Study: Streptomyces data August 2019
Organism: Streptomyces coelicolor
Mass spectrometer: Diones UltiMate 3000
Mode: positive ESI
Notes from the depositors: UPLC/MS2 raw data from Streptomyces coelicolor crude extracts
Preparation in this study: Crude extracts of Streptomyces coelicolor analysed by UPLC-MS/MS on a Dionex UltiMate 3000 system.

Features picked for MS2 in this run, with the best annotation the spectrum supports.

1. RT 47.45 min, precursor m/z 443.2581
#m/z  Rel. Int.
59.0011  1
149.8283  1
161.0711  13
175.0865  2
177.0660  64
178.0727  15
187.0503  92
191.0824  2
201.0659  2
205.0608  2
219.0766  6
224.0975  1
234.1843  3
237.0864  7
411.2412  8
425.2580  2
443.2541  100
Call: Unknown.

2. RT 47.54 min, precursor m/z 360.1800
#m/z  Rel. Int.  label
103.0396  32  C4H7O3+
134.8824  6
185.0838  7
247.8577  6
254.1543  33  C17H20NO+
258.1491  29  C16H20NO2+
261.1988  7
270.1488  100  C17H20NO2+
282.1498  67  C18H20NO2+
296.1648  34  C19H22NO2+
300.1591  70  C18H22NO3+
312.1585  9  C19H22NO3+
314.1733  15
324.1599  10  C20H22NO3+
360.1805  33  C20H26NO5+ (precursor)
Call: C20H26NO5+; most likely C20H25NO5 as [M+H]+. No structure assigned. Confidence 0.94.

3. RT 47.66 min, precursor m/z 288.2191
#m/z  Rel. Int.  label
55.0554  7
57.0708  5  C4H9+
63.8984  5
69.0708  31  C5H9+
71.0864  25  C5H11+
81.0341  7  C5H5O+
83.0504  7
83.0864  28  C6H11+
85.0656  14  C5H9O+
95.0865  8  C7H11+
97.0656  30  C6H9O+
97.1019  42  C7H13+
99.0811  33  C6H11O+
100.0402  62
111.1166  7  C8H15+
111.8753  6
119.0858  14  C9H11+
121.1015  12  C9H13+
133.1012  13  C10H13+
137.0965  31  C9H13O+
148.0397  12
151.1117  63  C10H15O+
157.0861  7  C8H13O3+
165.1763  6
179.1066  6
199.1480  9  C15H19+
207.1755  9  C14H23O+
215.1277  11  C11H19O4+
217.1586  11  C15H21O+
235.1693  100  C15H23O2+
241.8674  6
253.1804  71  C15H25O3+
Call: Composition C15H30NO4+; not identified further. Confidence 0.97.

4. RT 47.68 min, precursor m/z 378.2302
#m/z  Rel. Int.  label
50.9353  2
125.1448  2
128.0096  2
150.9166  2
279.0229  2
286.2172  18  C19H28NO+
288.2325  8  C19H30NO+
304.2268  49  C19H30NO2+
314.2115  39  C20H28NO2+
316.2269  8  C20H30NO2+
332.2221  100  C20H30NO3+
342.2050  17
360.2171  82  C21H30NO4+
378.2270  77  C21H32NO5+ (precursor)
Call: C21H32NO5+; most likely C21H31NO5 as [M+H]+. No structure assigned. Confidence 0.89.

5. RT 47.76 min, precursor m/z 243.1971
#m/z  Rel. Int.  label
55.0553  12  C4H7+
57.0708  4
60.0648  2
67.0552  22  C5H7+
69.0708  12  C5H9+
71.0501  39  C4H7O+
81.0707  44  C6H9+
83.0865  22  C6H11+
85.0656  30
95.0862  100  C7H11+
97.1018  37  C7H13+
105.0704  3
107.0860  5  C8H11+
109.1017  73  C8H13+
123.1173  42  C9H15+
125.0961  5  C8H13O+
133.1016  3  C10H13+
137.1327  4  C10H17+
179.1795  20
189.1642  14  C14H21+
197.1907  5
207.1741  24  C14H23O+
Call: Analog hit: 12-Hydroxy lauric acid | O=C(O)CCCCCCCCCCCO | [M+H]+ | delta +26.0157 | +C2H2. So [M+H]+ of C14H26O3. The formula is firmer than the structure.
